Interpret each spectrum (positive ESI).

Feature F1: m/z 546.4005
1. 56.050 ... 0.09
2. 57.070 ... 0.19 = C4H9+
3. 69.070 ... 0.03
4. 71.086 ... 0.44 = C5H11+
5. 74.060 ... 0.34
6. 83.086 ... 0.04 = C6H11+
7. 85.101 ... 0.30 = C6H13+
8. 87.044 ... 0.08 = C4H7O2+
9. 89.060 ... 0.86
10. 93.070 ... 0.06 = C7H9+
11. 98.060 ... 0.09
12. 102.055 ... 0.06
13. 116.071 ... 0.20
14. 121.065 ... 0.29 = C8H9O+
15. 130.050 ... 0.59
16. 133.086 ... 0.60
17. 134.081 ... 0.67
18. 135.080 ... 0.04
19. 144.065 ... 1.00
20. 147.080 ... 0.09 = C10H11O+
21. 149.096 ... 0.04
22. 162.076 ... 0.08 = C6H12NO4+
23. 165.091 ... 0.18 = C10H13O2+
24. 169.849 ... 0.03
25. 177.112 ... 0.11
26. 190.071 ... 0.77 = C7H12NO5+
27. 193.120 ... 0.04
28. 209.117 ... 0.09 = C12H17O3+
29. 247.206 ... 0.20 = C17H27O+
30. 249.930 ... 0.03
31. 282.118 ... 0.04
32. 291.231 ... 0.34 = C19H31O2+
33. 335.259 ... 0.06
34. 362.402 ... 0.03
35. 403.233 ... 0.09 = C20H35O8+
36. 529.374 ... 0.05 = C29H53O8+ loss of NH3
Composition C29H56NO8+; not identified further. Estimated probability 0.99. RT 413 s.

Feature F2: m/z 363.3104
1. 57.070 ... 0.30 = C4H9+
2. 71.086 ... 0.26 = C5H11+
3. 73.065 ... 0.04 = C4H9O+
4. 85.101 ... 0.20 = C6H13+
5. 89.060 ... 1.00
6. 90.977 ... 0.10
7. 97.101 ... 0.04 = C7H13+
8. 99.117 ... 0.02 = C7H15+
9. 107.070 ... 0.07 = C4H11O3+
10. 133.086 ... 0.30
11. 151.096 ... 0.04 = C6H15O4+
12. 158.964 ... 0.05
13. 177.112 ... 0.07
14. 195.122 ... 0.13 = C8H19O5+
15. 363.308 ... 0.04 = C20H43O5+ (precursor)
[M+H]+ of 3,6,9,12-Tetraoxatetracosan-1-ol (C20H42O5); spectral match. C(COCCOCCOCCO)OCCCCCCCCCCCC The spectrum does not place double bonds or branches. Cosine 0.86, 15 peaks. RT 431 s.

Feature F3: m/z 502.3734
1. 57.070 ... 0.19 = C4H9+
2. 71.086 ... 0.46 = C5H11+
3. 85.101 ... 0.28 = C6H13+
4. 87.044 ... 0.06 = C4H7O2+
5. 89.060 ... 1.00
6. 93.070 ... 0.05 = C7H9+
7. 103.880 ... 0.02
8. 107.070 ... 0.03
9. 121.065 ... 0.47 = C8H9O+
10. 133.086 ... 0.57
11. 147.080 ... 0.11 = C10H11O+
12. 149.096 ... 0.03
13. 163.111 ... 0.03
14. 165.091 ... 0.36 = C10H13O2+
15. 177.112 ... 0.16
16. 191.106 ... 0.02
17. 209.118 ... 0.12 = C12H17O3+
18. 247.205 ... 0.22 = C17H27O+
19. 271.153 ... 0.03
20. 291.232 ... 0.27
21. 333.859 ... 0.02
22. 335.258 ... 0.03
23. 354.059 ... 0.03
24. 359.206 ... 0.35 = C18H31O7+
25. 485.346 ... 0.09 = C27H49O7+ loss of NH3
Composition C27H52NO7+; not identified further. Likely class: Benzene and substituted derivatives. Estimated probability 1.00. RT 415 s.

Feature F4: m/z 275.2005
1. 65.942 ... 0.04
2. 67.055 ... 0.10 = C5H7+
3. 79.054 ... 0.09 = C6H7+
4. 81.070 ... 0.15 = C6H9+
5. 91.054 ... 0.07 = C7H7+
6. 93.070 ... 0.19 = C7H9+
7. 95.085 ... 0.18 = C7H11+
8. 105.070 ... 0.09 = C8H9+
9. 107.085 ... 0.12 = C8H11+
10. 109.101 ... 0.08 = C8H13+
11. 117.070 ... 0.07 = C9H9+
12. 119.085 ... 0.16 = C9H11+
13. 121.065 ... 0.04 = C8H9O+
14. 121.101 ... 0.14 = C9H13+
15. 131.086 ... 0.15 = C10H11+
16. 133.101 ... 0.18 = C10H13+
17. 135.080 ... 0.07 = C9H11O+
18. 135.117 ... 0.10 = C10H15+
19. 145.101 ... 0.15 = C11H13+
20. 147.117 ... 0.14 = C11H15+
21. 149.133 ... 0.04 = C11H17+
22. 159.117 ... 0.10 = C12H15+
23. 161.132 ... 0.13 = C12H17+
24. 163.148 ... 0.05 = C12H19+
25. 169.101 ... 0.06
26. 173.133 ... 0.13 = C13H17+
27. 175.148 ... 0.14 = C13H19+
28. 179.107 ... 0.06 = C11H15O2+ loss of C7H12
29. 187.111 ... 0.04
30. 193.122 ... 0.05 = C12H17O2+ loss of C6H10
31. 213.164 ... 0.07 = C16H21+ loss of C2H6O2
32. 215.179 ... 0.53 = C16H23+ loss of C2H4O2
33. 229.158 ... 0.07 = C16H21O+ loss of C2H6O
34. 239.179 ... 0.10 = C18H23+ loss of 2 H2O
35. 257.191 ... 0.17 = C18H25O+ loss of H2O
36. 275.201 ... 1.00 = C18H27O2+ (precursor)
Composition C18H27O2+; not identified further. Estimated probability 1.00. RT 419 s.

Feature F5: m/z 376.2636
1. 86.060 ... 1.00 = C4H8NO+
2. 98.060 ... 0.30 = C5H8NO+
3. 112.076 ... 0.09 = C6H10NO+
4. 117.070 ... 0.13 = C9H9+
5. 119.086 ... 0.51 = C9H11+
6. 131.086 ... 0.12 = C10H11+
7. 145.101 ... 0.27 = C11H13+
8. 154.107 ... 0.06
9. 157.101 ... 0.16 = C12H13+
10. 159.117 ... 0.46 = C12H15+
11. 171.118 ... 0.11 = C13H15+
12. 185.132 ... 0.23 = C14H17+
13. 262.219 ... 0.06
14. 376.264 ... 0.73 = C26H34NO+ (precursor)
Ion formula probably C26H34NO+. Estimated probability 0.58. RT 437 s.

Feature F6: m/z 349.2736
1. 69.070 ... 0.04
2. 71.086 ... 0.02
3. 81.070 ... 0.05 = C6H9+
4. 93.070 ... 0.04
5. 94.998 ... 0.02
6. 95.085 ... 0.04 = C7H11+
7. 99.080 ... 0.03
8. 109.065 ... 0.06 = C7H9O+
9. 109.101 ... 0.03
10. 121.102 ... 0.03
11. 123.080 ... 0.12 = C8H11O+
12. 123.117 ... 0.02
13. 151.110 ... 0.02
14. 179.143 ... 1.00 = C12H19O+
15. 193.158 ... 0.05 = C13H21O+
16. 215.239 ... 0.02
17. 293.212 ... 0.05 = C18H29O3+ loss of C4H8
18. 331.262 ... 0.04
19. 349.273 ... 0.93 = C22H37O3+ (precursor)
Composition C22H37O3+; not identified further. Estimated probability 1.00. RT 420 s.

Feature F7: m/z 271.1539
1. 89.060 ... 0.42 = C4H9O2+
2. 91.054 ... 0.10 = C7H7+
3. 93.070 ... 0.24 = C7H9+
4. 95.049 ... 0.06 = C6H7O+
5. 119.050 ... 0.04 = C8H7O+
6. 121.065 ... 1.00 = C8H9O+
7. 133.086 ... 0.10 = C6H13O3+
8. 147.081 ... 0.07 = C10H11O+
9. 165.090 ... 0.24 = C10H13O2+
10. 177.887 ... 0.05
Composition C14H23O5+; not identified further. Likely class: Phenol ethers. Estimated probability 1.00. RT 417 s.

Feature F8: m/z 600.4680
1. 50.024 ... 0.03
2. 51.064 ... 0.02
3. 53.906 ... 0.03
4. 57.070 ... 0.26 = C4H9+
5. 69.070 ... 0.03
6. 71.086 ... 0.28 = C5H11+
7. 73.065 ... 0.08 = C4H9O+
8. 85.101 ... 0.21 = C6H13+
9. 87.044 ... 0.05
10. 89.060 ... 1.00 = C4H9O2+
11. 117.091 ... 0.07 = C6H13O2+
12. 133.086 ... 0.52 = C6H13O3+
13. 177.112 ... 0.17 = C8H17O4+
14. 240.011 ... 0.04
15. 265.919 ... 0.03
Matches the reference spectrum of Polidocanol. Formula C30H62O10, ion [M+NH4]+, structure CCCCCCCCCCCCOCCOCCOCCOCCOCCOCCOCCOCCOCCO. Branching and double-bond position are not determined by this spectrum. Class: Organooxygen compounds. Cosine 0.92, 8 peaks. RT 423 s.

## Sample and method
Source given for the study: environmental samples
Acquired on: Q Exactive
Method: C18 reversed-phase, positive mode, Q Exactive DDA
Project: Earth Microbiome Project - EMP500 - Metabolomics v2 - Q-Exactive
